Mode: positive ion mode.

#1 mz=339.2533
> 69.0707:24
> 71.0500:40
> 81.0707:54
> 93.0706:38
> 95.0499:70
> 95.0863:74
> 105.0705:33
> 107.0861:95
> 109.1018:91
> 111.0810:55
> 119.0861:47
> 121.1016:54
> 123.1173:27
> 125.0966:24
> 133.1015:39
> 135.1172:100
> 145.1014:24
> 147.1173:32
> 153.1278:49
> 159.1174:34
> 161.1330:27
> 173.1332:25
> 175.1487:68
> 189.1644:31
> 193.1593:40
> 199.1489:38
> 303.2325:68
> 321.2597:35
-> Level 3: related to the [M+H]+ ion of methyl (2E,6E,10R)-10,11-dihydroxy-3,7,11-trimethyldodeca-2,6-dienoate, COC(=O)C=C(C)CCC=C(C)CCC(O)C(C)(C)O, with +C4H6 (+54.0470 Da). So [M+H]+ of C20H34O4. The link is tentative. tR 15.3 min.
Peak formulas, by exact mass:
  69.0707 C5H9+
  71.0500 C4H7O+
  81.0707 C6H9+
  93.0706 C7H9+
  95.0499 C6H7O+
  95.0863 C7H11+
  105.0705 C8H9+
  107.0861 C8H11+
  109.1018 C8H13+
  111.0810 C7H11O+
  119.0861 C9H11+
  121.1016 C9H13+
  123.1173 C9H15+
  125.0966 C8H13O+
  133.1015 C10H13+
  135.1172 C10H15+
  145.1014 C11H13+
  147.1173 C11H15+
  153.1278 C10H17O+
  159.1174 C12H15+
  161.1330 C12H17+
  173.1332 C13H17+
  175.1487 C13H19+
  189.1644 C14H21+
  193.1593 C13H21O+

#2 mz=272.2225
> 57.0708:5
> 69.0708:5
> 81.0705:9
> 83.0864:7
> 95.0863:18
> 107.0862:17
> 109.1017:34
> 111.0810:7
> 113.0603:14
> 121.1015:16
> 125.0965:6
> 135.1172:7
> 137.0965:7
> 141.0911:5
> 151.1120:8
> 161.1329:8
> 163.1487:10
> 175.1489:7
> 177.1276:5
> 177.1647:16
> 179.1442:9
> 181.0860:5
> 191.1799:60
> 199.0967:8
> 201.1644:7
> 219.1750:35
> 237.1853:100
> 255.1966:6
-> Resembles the [M+NH4]+ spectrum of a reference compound (C=CC(C)(O)CCC=C(C)C1CC=C(C)C(=O)O1, m/z 268.1907); the precursor differs by +H4. Formula C15H26O3, [M+NH4]+. The scaffold is a hypothesis. tR 15.3 min.
Peak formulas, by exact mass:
  81.0705 C6H9+
  95.0863 C7H11+
  107.0862 C8H11+
  109.1017 C8H13+
  111.0810 C7H11O+
  113.0603 C6H9O2+
  121.1015 C9H13+
  125.0965 C8H13O+
  135.1172 C10H15+
  137.0965 C9H13O+
  141.0911 C8H13O2+
  161.1329 C12H17+
  163.1487 C12H19+
  175.1489 C13H19+ loss of C2H11NO3
  177.1276 C12H17O+ loss of C3H13NO2
  177.1647 C13H21+ loss of C2H9NO3
  191.1799 C14H23+ loss of CH7NO3
  201.1644 C15H21+ loss of H9NO3
  219.1750 C15H23O+ loss of 2 H2O + NH3
  237.1853 C15H25O2+ loss of H2O + NH3

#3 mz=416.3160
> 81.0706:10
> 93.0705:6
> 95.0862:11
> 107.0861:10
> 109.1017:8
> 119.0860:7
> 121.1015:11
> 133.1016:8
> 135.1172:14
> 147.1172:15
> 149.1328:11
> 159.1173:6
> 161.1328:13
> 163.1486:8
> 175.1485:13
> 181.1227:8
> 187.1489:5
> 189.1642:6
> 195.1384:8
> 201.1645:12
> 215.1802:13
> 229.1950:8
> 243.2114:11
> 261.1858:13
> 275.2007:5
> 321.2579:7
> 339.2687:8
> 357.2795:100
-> Ion formula C26H42NO3+; adduct and structure open. Estimated probability 0.96. tR 15.2 min.
Peak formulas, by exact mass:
  81.0706 C6H9+
  93.0705 C7H9+
  95.0862 C7H11+
  107.0861 C8H11+
  109.1017 C8H13+
  119.0860 C9H11+
  121.1015 C9H13+
  133.1016 C10H13+
  135.1172 C10H15+
  147.1172 C11H15+
  149.1328 C11H17+
  159.1173 C12H15+
  161.1328 C12H17+
  163.1486 C12H19+
  175.1485 C13H19+
  181.1227 C11H17O2+
  187.1489 C14H19+
  189.1642 C14H21+
  195.1384 C12H19O2+
  201.1645 C15H21+
  215.1802 C16H23+
  243.2114 C18H27+
  261.1858 C17H25O2+
  275.2007 C18H27O2+
  321.2579 C24H33+ loss of C2H9NO3
  339.2687 C24H35O+ loss of C2H7NO2
  357.2795 C24H37O2+ loss of C2H5NO

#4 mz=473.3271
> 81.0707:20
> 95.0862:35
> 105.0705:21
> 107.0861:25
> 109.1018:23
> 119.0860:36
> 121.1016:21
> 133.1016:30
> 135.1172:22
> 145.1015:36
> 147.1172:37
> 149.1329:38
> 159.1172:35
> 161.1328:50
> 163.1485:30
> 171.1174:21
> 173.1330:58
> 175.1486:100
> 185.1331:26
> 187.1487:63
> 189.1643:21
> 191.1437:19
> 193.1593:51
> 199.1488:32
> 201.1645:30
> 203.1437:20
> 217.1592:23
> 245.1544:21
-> C29H45O5+; most likely C29H44O5 as [M+H]+. No structure assigned. Estimated probability 0.91. tR 15.2 min.
Peak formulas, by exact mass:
  81.0707 C6H9+
  95.0862 C7H11+
  105.0705 C8H9+
  107.0861 C8H11+
  109.1018 C8H13+
  119.0860 C9H11+
  121.1016 C9H13+
  133.1016 C10H13+
  135.1172 C10H15+
  145.1015 C11H13+
  147.1172 C11H15+
  149.1329 C11H17+
  159.1172 C12H15+
  161.1328 C12H17+
  163.1485 C12H19+
  171.1174 C13H15+
  173.1330 C13H17+
  175.1486 C13H19+
  185.1331 C14H17+
  187.1487 C14H19+
  189.1643 C14H21+
  191.1437 C13H19O+
  193.1593 C13H21O+
  199.1488 C15H19+
  201.1645 C15H21+
  203.1437 C14H19O+
  217.1592 C15H21O+
  245.1544 C16H21O2+

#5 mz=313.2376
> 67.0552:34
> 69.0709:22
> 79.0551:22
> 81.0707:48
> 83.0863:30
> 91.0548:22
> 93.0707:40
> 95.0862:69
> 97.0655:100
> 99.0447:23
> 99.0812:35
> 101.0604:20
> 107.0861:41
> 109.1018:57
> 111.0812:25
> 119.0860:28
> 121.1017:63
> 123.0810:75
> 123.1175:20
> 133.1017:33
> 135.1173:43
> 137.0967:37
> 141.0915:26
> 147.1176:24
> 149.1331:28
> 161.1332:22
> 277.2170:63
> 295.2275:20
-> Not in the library, but it fragments like FA 18:3;O offset by +18.0106 = +H2O. Ion formula C18H33O4+. Treat the relationship as a lead only. tR 15.2 min.
Peak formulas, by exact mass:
  67.0552 C5H7+
  69.0709 C5H9+
  79.0551 C6H7+
  81.0707 C6H9+
  83.0863 C6H11+
  91.0548 C7H7+
  93.0707 C7H9+
  95.0862 C7H11+
  97.0655 C6H9O+
  99.0447 C5H7O2+
  99.0812 C6H11O+
  101.0604 C5H9O2+
  107.0861 C8H11+
  109.1018 C8H13+
  111.0812 C7H11O+
  119.0860 C9H11+
  121.1017 C9H13+
  123.0810 C8H11O+
  123.1175 C9H15+
  133.1017 C10H13+
  135.1173 C10H15+
  137.0967 C9H13O+
  141.0915 C8H13O2+
  147.1176 C11H15+
  149.1331 C11H17+
  161.1332 C12H17+
  277.2170 C18H29O2+ loss of 2 H2O
  295.2275 C18H31O3+ loss of H2O

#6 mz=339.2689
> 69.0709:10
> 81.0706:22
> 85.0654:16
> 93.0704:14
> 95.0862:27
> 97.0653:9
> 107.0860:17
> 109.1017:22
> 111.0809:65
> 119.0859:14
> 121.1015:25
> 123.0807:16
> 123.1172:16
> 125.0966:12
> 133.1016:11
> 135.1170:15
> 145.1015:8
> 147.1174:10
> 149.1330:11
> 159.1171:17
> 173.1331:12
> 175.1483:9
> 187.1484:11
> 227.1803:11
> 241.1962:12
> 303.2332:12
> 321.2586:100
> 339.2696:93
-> Ion formula probably C24H35O+. Estimated probability 0.80. tR 15.2 min.
Peak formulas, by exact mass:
  69.0709 C5H9+
  81.0706 C6H9+
  85.0654 C5H9O+
  93.0704 C7H9+
  95.0862 C7H11+
  97.0653 C6H9O+
  107.0860 C8H11+
  109.1017 C8H13+
  111.0809 C7H11O+
  119.0859 C9H11+
  121.1015 C9H13+
  123.0807 C8H11O+
  123.1172 C9H15+
  125.0966 C8H13O+
  133.1016 C10H13+
  135.1170 C10H15+
  145.1015 C11H13+
  147.1174 C11H15+
  149.1330 C11H17+
  159.1171 C12H15+
  173.1331 C13H17+
  175.1483 C13H19+
  187.1484 C14H19+
  227.1803 C17H23+
  241.1962 C18H25+ loss of C6H10O
  321.2586 C24H33+ loss of H2O
  339.2696 precursor

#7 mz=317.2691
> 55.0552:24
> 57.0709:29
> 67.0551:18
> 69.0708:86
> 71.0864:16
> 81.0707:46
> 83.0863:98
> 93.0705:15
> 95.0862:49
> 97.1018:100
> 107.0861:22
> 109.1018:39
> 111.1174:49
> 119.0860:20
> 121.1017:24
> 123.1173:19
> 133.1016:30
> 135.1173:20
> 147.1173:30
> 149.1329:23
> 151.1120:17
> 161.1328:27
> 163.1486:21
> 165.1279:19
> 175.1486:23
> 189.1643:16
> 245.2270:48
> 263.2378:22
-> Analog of Methyl 12-hydroxyoctadecanoate (CCCCCCC(O)CCCCCCCCCCC(=O)OC); mass difference +1.9793, +O -CH2. Ion C18H37O4+, neutral C18H36O4. The formula is firmer than the structure. tR 15.3 min.
Peak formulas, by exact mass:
  55.0552 C4H7+
  57.0709 C4H9+
  67.0551 C5H7+
  69.0708 C5H9+
  71.0864 C5H11+
  81.0707 C6H9+
  83.0863 C6H11+
  93.0705 C7H9+
  95.0862 C7H11+
  97.1018 C7H13+
  107.0861 C8H11+
  109.1018 C8H13+
  111.1174 C8H15+
  121.1017 C9H13+
  123.1173 C9H15+
  135.1173 C10H15+
  149.1329 C11H17+
  151.1120 C10H15O+
  163.1486 C12H19+
  165.1279 C11H17O+

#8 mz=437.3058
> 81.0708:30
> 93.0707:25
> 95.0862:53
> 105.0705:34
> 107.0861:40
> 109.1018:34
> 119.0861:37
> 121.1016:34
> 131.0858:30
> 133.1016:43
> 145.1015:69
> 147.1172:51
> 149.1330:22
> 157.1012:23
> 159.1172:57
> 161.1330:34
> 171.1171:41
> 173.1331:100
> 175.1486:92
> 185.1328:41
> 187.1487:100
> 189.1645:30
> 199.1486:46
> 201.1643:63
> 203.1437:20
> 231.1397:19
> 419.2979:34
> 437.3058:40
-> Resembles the [M+H-H2O]+ spectrum of enoxolone (CC1(C(=O)O)CCC2(C)CCC3(C)C(=CC(=O)C4C5(C)CCC(O)C(C)(C)C5CCC43C)C2C1, m/z 453.3363); the precursor differs by -CH4. Ion formula C29H41O3+. Treat the relationship as a lead only. tR 15.2 min.
Peak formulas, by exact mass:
  81.0708 C6H9+
  93.0707 C7H9+
  95.0862 C7H11+
  105.0705 C8H9+
  107.0861 C8H11+
  109.1018 C8H13+
  119.0861 C9H11+
  121.1016 C9H13+
  131.0858 C10H11+
  133.1016 C10H13+
  145.1015 C11H13+
  147.1172 C11H15+
  149.1330 C11H17+
  157.1012 C12H13+
  159.1172 C12H15+
  161.1330 C12H17+
  171.1171 C13H15+
  173.1331 C13H17+
  175.1486 C13H19+
  185.1328 C14H17+
  187.1487 C14H19+
  189.1645 C14H21+
  199.1486 C15H19+
  201.1643 C15H21+
  419.2979 C29H39O2+ loss of H2O
  437.3058 precursor

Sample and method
Organism or sample type: Mus musculus
Instrument: Q-Exactive
Study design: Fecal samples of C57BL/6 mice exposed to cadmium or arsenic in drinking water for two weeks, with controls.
Strain: C57BL/6
Medium: drinking water
Material: feces
Method: nanoLC Q-Exactive positive DDA
Time: 2 weeks exposure
Dataset: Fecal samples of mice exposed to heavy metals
